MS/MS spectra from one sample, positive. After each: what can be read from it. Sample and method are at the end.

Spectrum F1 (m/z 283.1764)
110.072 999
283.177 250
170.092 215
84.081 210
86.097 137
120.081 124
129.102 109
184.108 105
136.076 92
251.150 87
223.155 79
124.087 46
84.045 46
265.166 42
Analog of Histidinyl-Leucine (CC(C)CC(NC(=O)C(N)Cc1c[nH]cn1)C(=O)O); mass difference +14.0157, +CH2. So [M+H]+ of C13H22N4O3. The link is tentative. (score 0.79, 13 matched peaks). RT = 1.7 min.
Fragment ions: 283.177 C13H23N4O3+ precursor; 265.166 C13H21N4O2+ (loss of H2O); 251.150 C12H19N4O2+ (loss of CH4O); 223.155 C11H19N4O+ (loss of C2H4O2); 170.092 C7H12N3O2+; 136.076 C8H10NO+; 129.102 C6H13N2O+; 124.087 C6H10N3+; 110.072 C5H8N3+; 86.097 C5H12N+; 84.081 C5H10N+; 84.045 C4H6NO+

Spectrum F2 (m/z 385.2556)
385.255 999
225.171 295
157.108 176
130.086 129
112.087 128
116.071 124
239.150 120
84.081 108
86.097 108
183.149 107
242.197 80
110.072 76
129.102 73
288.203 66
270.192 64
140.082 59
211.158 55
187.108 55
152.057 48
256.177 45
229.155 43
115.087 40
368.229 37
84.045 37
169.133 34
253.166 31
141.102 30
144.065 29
Likely formula C17H32N6O4 ([M+H]+, ion C17H33N6O4+). RT = 1.7 min.
Fragment ions: 385.255 C17H33N6O4+ precursor; 368.229 C17H30N5O4+ (loss of NH3); 288.203 C12H26N5O3+ (loss of C5H7NO); 270.192 C12H24N5O2+; 256.177 C11H22N5O2+; 253.166 C12H21N4O2+; 242.197 C11H24N5O+; 239.150 C11H19N4O2+; 229.155 C11H21N2O3+; 225.171 C11H21N4O+; 187.108 C8H15N2O3+; 183.149 C10H19N2O+; 169.133 C9H17N2O+; 157.108 C6H13N4O+; 152.057 C5H6N5O+; 144.065 C6H10NO3+; 141.102 C7H13N2O+; 140.082 C6H10N3O+; 130.086 C6H12NO2+; 129.102 C6H13N2O+; 116.071 C5H10NO2+; 115.087 C5H11N2O+; 112.087 C5H10N3+; 110.072 C5H8N3+; 86.097 C5H12N+; 84.081 C5H10N+; 84.045 C4H6NO+
Ranked candidates for C17H32N6O4 [M+H]+: Arg-Ile-Pro, CCC(C)C(NC(=O)C(N)CCCN=C(N)N)C(=O)N1CCCC1C(=O)O 0.11; Arg-Leu-Pro, CC(C)CC(NC(=O)C(N)CCCN=C(N)N)C(=O)N1CCCC1C(=O)O 0.03; other 0.86

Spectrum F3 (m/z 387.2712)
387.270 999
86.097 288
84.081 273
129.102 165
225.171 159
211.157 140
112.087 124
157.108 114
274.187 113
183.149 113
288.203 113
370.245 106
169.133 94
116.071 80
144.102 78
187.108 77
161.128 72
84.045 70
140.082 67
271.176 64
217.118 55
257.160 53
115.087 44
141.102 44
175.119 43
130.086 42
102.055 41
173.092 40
No annotation. RT = 1.7 min

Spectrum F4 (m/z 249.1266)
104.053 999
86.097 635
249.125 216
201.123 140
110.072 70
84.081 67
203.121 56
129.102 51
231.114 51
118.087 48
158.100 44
Level 3: C10H20N2O3S | [M+H]+ | met-val or isomer | CSCCC(N)C(=O)NC(C(=O)O)C(C)C. RT = 1.7 min.
Fragment ions: 249.125 C10H21N2O3S+ precursor; 203.121 C9H19N2OS+ (loss of CH2O2); 201.123 C9H17N2O3+ (loss of CH4S); 158.100 C8H16NS+ (loss of C2H5NO3); 129.102 C6H13N2O+; 118.087 C5H12NO2+; 104.053 C4H10NS+; 86.097 C5H12N+; 84.081 C5H10N+

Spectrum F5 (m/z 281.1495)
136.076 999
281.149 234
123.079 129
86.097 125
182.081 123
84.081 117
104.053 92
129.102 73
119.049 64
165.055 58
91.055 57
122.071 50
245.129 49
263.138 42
Likely formula C14H20N2O4 ([M+H]+, ion C14H21N2O4+). RT = 1.7 min.
Fragment ions: 281.149 C14H21N2O4+ precursor; 245.129 C14H17N2O2+ (loss of 2 H2O); 182.081 C9H12NO3+ (loss of C5H9NO); 165.055 C9H9O3+; 136.076 C8H10NO+; 129.102 C6H13N2O+; 119.049 C8H7O+; 91.055 C7H7+; 86.097 C5H12N+; 84.081 C5H10N+

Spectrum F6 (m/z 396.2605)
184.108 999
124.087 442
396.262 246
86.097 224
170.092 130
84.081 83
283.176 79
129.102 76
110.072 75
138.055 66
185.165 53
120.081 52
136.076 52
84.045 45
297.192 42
Likely formula C19H33N5O4 ([M+H]+, ion C19H34N5O4+). RT = 1.7 min.
Fragment ions: 396.262 C19H34N5O4+ precursor; 297.192 C14H25N4O3+ (loss of C5H9NO); 283.176 C13H23N4O3+; 185.165 C10H21N2O+; 184.108 C8H14N3O2+; 170.092 C7H12N3O2+; 138.055 C7H8NO2+; 136.076 C8H10NO+; 129.102 C6H13N2O+; 124.087 C6H10N3+; 110.072 C5H8N3+; 86.097 C5H12N+; 84.081 C5H10N+; 84.045 C4H6NO+

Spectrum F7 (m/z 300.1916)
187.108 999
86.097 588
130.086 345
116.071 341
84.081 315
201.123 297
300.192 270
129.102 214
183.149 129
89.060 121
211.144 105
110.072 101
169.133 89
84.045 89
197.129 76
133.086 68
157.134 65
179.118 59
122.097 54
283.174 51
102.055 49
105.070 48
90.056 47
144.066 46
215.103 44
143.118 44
Likely formula C14H25N3O4 ([M+H]+, ion C14H26N3O4+). RT = 1.7 min.
Fragment ions: 300.192 C14H26N3O4+ precursor; 215.103 C9H15N2O4+ (loss of C5H11N); 211.144 C11H19N2O2+ (loss of C3H7NO2); 201.123 C9H17N2O3+ (loss of C5H9NO); 197.129 C10H17N2O2+; 187.108 C8H15N2O3+; 183.149 C10H19N2O+; 179.118 C10H15N2O+; 169.133 C9H17N2O+; 157.134 C8H17N2O+; 144.066 C6H10NO3+; 143.118 C7H15N2O+; 130.086 C6H12NO2+; 129.102 C6H13N2O+; 122.097 C8H12N+; 116.071 C5H10NO2+; 110.072 C5H8N3+; 105.070 C8H9+; 102.055 C4H8NO2+; 90.056 C3H8NO2+; 86.097 C5H12N+; 84.081 C5H10N+; 84.045 C4H6NO+

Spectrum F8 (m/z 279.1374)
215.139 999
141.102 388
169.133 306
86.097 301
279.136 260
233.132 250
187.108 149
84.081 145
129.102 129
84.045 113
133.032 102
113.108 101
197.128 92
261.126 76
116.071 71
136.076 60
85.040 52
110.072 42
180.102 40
Likely formula C11H22N2O4S ([M+H]+, ion C11H23N2O4S+). RT = 1.7 min.
Fragment ions: 279.136 C11H23N2O4S+ precursor; 233.132 C10H21N2O2S+ (loss of CH2O2); 215.139 C10H19N2O3+ (loss of CH4OS); 197.128 C10H17N2O2+ (loss of CH6O2S); 187.108 C8H15N2O3+ (loss of C3H8OS); 180.102 C10H14NO2+ (loss of CH9NO2S); 169.133 C9H17N2O+; 141.102 C7H13N2O+; 136.076 C8H10NO+; 133.032 C5H9O2S+; 129.102 C6H13N2O+; 116.071 C5H10NO2+; 113.108 C6H13N2+; 86.097 C5H12N+; 85.040 C3H5N2O+; 84.081 C5H10N+; 84.045 C4H6NO+

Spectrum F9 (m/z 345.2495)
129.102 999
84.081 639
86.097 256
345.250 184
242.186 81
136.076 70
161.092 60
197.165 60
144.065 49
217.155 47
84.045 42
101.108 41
Likely formula C16H32N4O4 ([M+H]+, ion C16H33N4O4+). RT = 1.8 min.
Fragment ions: 345.250 C16H33N4O4+ precursor; 242.186 C12H24N3O2+; 217.155 C10H21N2O3+; 197.165 C11H21N2O+; 161.092 C6H13N2O3+; 144.065 C6H10NO3+; 136.076 C8H10NO+; 129.102 C6H13N2O+; 101.108 C5H13N2+; 86.097 C5H12N+; 84.081 C5H10N+; 84.045 C4H6NO+

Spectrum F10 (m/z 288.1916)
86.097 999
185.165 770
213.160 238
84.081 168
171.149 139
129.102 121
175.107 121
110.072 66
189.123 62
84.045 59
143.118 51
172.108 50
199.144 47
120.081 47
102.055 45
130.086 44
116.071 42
Likely formula C13H25N3O4 ([M+H]+, ion C13H26N3O4+). RT = 1.8 min.
Fragment ions: 213.160 C11H21N2O2+ (loss of C2H5NO2); 199.144 C10H19N2O2+ (loss of C3H7NO2); 189.123 C8H17N2O3+ (loss of C5H9NO); 185.165 C10H21N2O+; 175.107 C7H15N2O3+; 172.108 C7H14N3O2+; 171.149 C9H19N2O+; 143.118 C7H15N2O+; 130.086 C6H12NO2+; 129.102 C6H13N2O+; 116.071 C5H10NO2+; 110.072 C5H8N3+; 102.055 C4H8NO2+; 86.097 C5H12N+; 84.081 C5H10N+; 84.045 C4H6NO+

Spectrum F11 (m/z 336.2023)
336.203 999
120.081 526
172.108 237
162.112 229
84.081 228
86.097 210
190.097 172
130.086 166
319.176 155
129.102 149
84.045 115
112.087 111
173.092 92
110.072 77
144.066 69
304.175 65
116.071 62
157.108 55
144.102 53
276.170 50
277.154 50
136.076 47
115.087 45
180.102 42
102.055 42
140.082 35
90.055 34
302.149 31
Likely formula C16H25N5O3 ([M+H]+, ion C16H26N5O3+). RT = 1.8 min.
Fragment ions: 336.203 C16H26N5O3+ precursor; 319.176 C16H23N4O3+ (loss of NH3); 277.154 C15H21N2O3+ (loss of CH5N3); 276.170 C15H22N3O2+ (loss of CH4N2O); 190.097 C10H12N3O+; 180.102 C10H14NO2+; 173.092 C7H13N2O3+; 172.108 C7H14N3O2+; 162.112 C7H16NO3+; 157.108 C6H13N4O+; 144.102 C7H14NO2+; 144.066 C6H10NO3+; 140.082 C6H10N3O+; 136.076 C8H10NO+; 130.086 C6H12NO2+; 129.102 C6H13N2O+; 116.071 C5H10NO2+; 115.087 C5H11N2O+; 112.087 C5H10N3+; 110.072 C5H8N3+; 102.055 C4H8NO2+; 90.055 C3H8NO2+; 86.097 C5H12N+; 84.081 C5H10N+; 84.045 C4H6NO+

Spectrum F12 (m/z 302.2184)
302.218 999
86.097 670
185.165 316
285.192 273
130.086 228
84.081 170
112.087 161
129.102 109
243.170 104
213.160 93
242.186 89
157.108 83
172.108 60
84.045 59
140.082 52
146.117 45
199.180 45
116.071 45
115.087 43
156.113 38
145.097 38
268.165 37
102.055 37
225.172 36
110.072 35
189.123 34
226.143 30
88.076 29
Likely formula C13H27N5O3 ([M+H]+, ion C13H28N5O3+). Class: Carboxylic acids and derivatives. RT = 1.8 min.
Fragment ions: 302.218 C13H28N5O3+ precursor; 285.192 C13H25N4O3+ (loss of NH3); 243.170 C12H23N2O3+ (loss of CH5N3); 242.186 C12H24N3O2+ (loss of CH4N2O); 225.172 C11H21N4O+ (loss of C2H7NO2); 213.160 C11H21N2O2+ (loss of C2H7N3O); 199.180 C11H23N2O+; 185.165 C10H21N2O+; 172.108 C7H14N3O2+; 157.108 C6H13N4O+; 156.113 C7H14N3O+; 146.117 C7H16NO2+; 145.097 C6H13N2O2+; 140.082 C6H10N3O+; 130.086 C6H12NO2+; 129.102 C6H13N2O+; 116.071 C5H10NO2+; 115.087 C5H11N2O+; 112.087 C5H10N3+; 110.072 C5H8N3+; 102.055 C4H8NO2+; 88.076 C4H10NO+; 86.097 C5H12N+; 84.081 C5H10N+; 84.045 C4H6NO+

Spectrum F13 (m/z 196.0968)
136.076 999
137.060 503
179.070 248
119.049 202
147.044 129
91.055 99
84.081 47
[M+H]+ of Tyrosine methyl ester (C10H13NO3); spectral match. COC(=O)C(N)Cc1ccc(O)cc1. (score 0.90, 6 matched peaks). RT = 1.8 min.
Fragment ions: 179.070 C10H11O3+ (loss of NH3); 147.044 C9H7O2+ (loss of CH7NO); 137.060 C8H9O2+ (loss of C2H5NO); 136.076 C8H10NO+ tyrosine immonium; 119.049 C8H7O+ (loss of C2H7NO2); 91.055 C7H7+ benzyl/tropylium

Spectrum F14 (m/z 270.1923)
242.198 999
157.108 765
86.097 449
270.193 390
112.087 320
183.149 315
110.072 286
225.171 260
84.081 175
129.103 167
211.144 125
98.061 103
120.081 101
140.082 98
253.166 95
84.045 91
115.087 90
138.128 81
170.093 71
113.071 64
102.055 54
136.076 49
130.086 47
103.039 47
Likely formula C12H23N5O2 ([M+H]+, ion C12H24N5O2+). RT = 1.8 min.
Fragment ions: 270.193 C12H24N5O2+ precursor; 253.166 C12H21N4O2+ (loss of NH3); 242.198 C11H24N5O+ (loss of CO); 225.171 C11H21N4O+ (loss of CH3NO); 211.144 C11H19N2O2+ (loss of CH5N3); 183.149 C10H19N2O+ (loss of C2H5N3O); 170.093 C7H12N3O2+; 157.108 C6H13N4O+; 140.082 C6H10N3O+; 138.128 C9H16N+; 136.076 C8H10NO+; 130.086 C6H12NO2+; 129.103 C6H13N2O+; 115.087 C5H11N2O+; 113.071 C5H9N2O+; 112.087 C5H10N3+; 110.072 C5H8N3+; 102.055 C4H8NO2+; 98.061 C5H8NO+; 86.097 C5H12N+; 84.081 C5H10N+; 84.045 C4H6NO+

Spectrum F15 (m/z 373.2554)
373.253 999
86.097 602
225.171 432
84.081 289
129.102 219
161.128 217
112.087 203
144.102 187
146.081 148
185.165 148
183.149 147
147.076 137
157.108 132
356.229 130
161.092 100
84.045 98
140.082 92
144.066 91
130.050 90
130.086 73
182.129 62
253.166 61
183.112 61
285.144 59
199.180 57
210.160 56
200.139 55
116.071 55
Unassigned. RT = 1.8 min

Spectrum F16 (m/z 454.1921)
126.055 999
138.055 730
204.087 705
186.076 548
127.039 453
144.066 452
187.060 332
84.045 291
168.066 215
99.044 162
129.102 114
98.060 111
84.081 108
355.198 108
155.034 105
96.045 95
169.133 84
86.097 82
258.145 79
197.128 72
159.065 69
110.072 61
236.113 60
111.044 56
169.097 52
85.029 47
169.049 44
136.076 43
Likely formula C18H31NO12 ([M+H]+, ion C18H32NO12+). RT = 1.9 min.
Fragment ions: 355.198 C15H31O9+ (loss of C3HNO3); 236.113 C9H18NO6+; 204.087 C8H14NO5+; 187.060 C8H11O5+; 186.076 C8H12NO4+; 169.049 C8H9O4+; 168.066 C8H10NO3+; 159.065 C7H11O4+; 155.034 C7H7O4+; 144.066 C6H10NO3+; 138.055 C7H8NO2+; 136.076 C8H10NO+; 127.039 C6H7O3+; 126.055 C6H8NO2+; 111.044 C6H7O2+; 99.044 C5H7O2+; 98.060 C5H8NO+; 96.045 C5H6NO+; 86.097 C5H12N+; 85.029 C4H5O2+; 84.081 C5H10N+; 84.045 C4H6NO+

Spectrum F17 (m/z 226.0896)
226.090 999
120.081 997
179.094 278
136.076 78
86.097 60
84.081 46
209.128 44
Tentative composition C11H16NO2S+. RT = 1.9 min.
Fragment ions: 226.090 C11H16NO2S+ precursor; 179.094 C10H13NO2+•; 136.076 C8H10NO+ (loss of C3H6OS); 86.097 C5H12N+; 84.081 C5H10N+

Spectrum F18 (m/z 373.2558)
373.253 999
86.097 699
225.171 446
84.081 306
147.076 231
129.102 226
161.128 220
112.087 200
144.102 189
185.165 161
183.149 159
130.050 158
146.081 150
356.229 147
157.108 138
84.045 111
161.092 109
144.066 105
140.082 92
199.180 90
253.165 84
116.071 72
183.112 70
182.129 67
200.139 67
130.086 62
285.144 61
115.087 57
Not annotated. RT = 1.9 min

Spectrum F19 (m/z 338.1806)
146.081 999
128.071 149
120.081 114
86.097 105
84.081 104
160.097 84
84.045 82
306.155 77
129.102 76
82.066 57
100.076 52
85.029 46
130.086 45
Likely formula C14H27NO8 ([M+H]+, ion C14H28NO8+). Class: Organooxygen compounds. RT = 2.0 min.
Fragment ions: 306.155 C13H24NO7+ (loss of CH4O); 160.097 C7H14NO3+; 146.081 C6H12NO3+; 130.086 C6H12NO2+; 128.071 C6H10NO2+; 100.076 C5H10NO+; 86.097 C5H12N+; 85.029 C4H5O2+; 84.081 C5H10N+; 84.045 C4H6NO+; 82.066 C5H8N+

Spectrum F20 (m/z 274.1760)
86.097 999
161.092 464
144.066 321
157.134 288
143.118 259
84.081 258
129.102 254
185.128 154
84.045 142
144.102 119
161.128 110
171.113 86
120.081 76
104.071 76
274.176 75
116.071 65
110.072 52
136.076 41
Likely formula C12H23N3O4 ([M+H]+, ion C12H24N3O4+). RT = 2.0 min.
Fragment ions: 274.176 C12H24N3O4+ precursor; 185.128 C9H17N2O2+ (loss of C3H7NO2); 171.113 C8H15N2O2+; 161.128 C7H17N2O2+; 161.092 C6H13N2O3+; 157.134 C8H17N2O+; 144.102 C7H14NO2+; 144.066 C6H10NO3+; 143.118 C7H15N2O+; 136.076 C8H10NO+; 129.102 C6H13N2O+; 116.071 C5H10NO2+; 110.072 C5H8N3+; 104.071 C4H10NO2+; 86.097 C5H12N+; 84.081 C5H10N+; 84.045 C4H6NO+
Ranked candidates for C12H23N3O4 [M+H]+: Leu-Ala-Ala, CC(C)CC(N)C(=O)NC(C)C(=O)NC(C)C(=O)O 0.16; Ile-Ala-Ala, CCC(C)C(N)C(=O)NC(C)C(=O)NC(C)C(=O)O 0.15; other 0.69

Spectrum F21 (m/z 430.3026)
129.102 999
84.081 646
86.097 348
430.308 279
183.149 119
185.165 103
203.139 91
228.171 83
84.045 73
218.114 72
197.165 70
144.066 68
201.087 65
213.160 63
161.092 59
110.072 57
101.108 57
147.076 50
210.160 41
Likely formula C20H39N5O5 ([M+H]+, ion C20H40N5O5+). RT = 2.0 min.
Fragment ions: 430.308 C20H40N5O5+ precursor; 228.171 C11H22N3O2+; 218.114 C8H16N3O4+; 213.160 C11H21N2O2+; 210.160 C11H20N3O+; 203.139 C9H19N2O3+; 201.087 C8H13N2O4+; 197.165 C11H21N2O+; 185.165 C10H21N2O+; 183.149 C10H19N2O+; 161.092 C6H13N2O3+; 147.076 C5H11N2O3+; 144.066 C6H10NO3+; 129.102 C6H13N2O+; 110.072 C5H8N3+; 101.108 C5H13N2+; 86.097 C5H12N+; 84.081 C5H10N+; 84.045 C4H6NO+

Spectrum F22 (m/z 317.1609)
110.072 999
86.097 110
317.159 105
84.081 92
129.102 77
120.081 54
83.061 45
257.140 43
Likely formula C16H20N4O3 ([M+H]+, ion C16H21N4O3+). Class: Carboxylic acids and derivatives. RT = 2.1 min.
Fragment ions: 317.159 C16H21N4O3+ precursor; 257.140 C14H17N4O+ (loss of C2H4O2); 129.102 C6H13N2O+; 110.072 C5H8N3+; 86.097 C5H12N+; 84.081 C5H10N+; 83.061 C4H7N2+
Ranked candidates for C16H20N4O3 [M+H]+: COC(=O)C(Cc1ccccc1)NC(=O)C(N)Cc1cnc[nH]1 (in silico) 0.12; other 0.88

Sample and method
Organism listed for the study: Lingulodinium
Instrument: Q Exactive
Setting: coastal pier, red tide bloom
Method: positive mode
Material: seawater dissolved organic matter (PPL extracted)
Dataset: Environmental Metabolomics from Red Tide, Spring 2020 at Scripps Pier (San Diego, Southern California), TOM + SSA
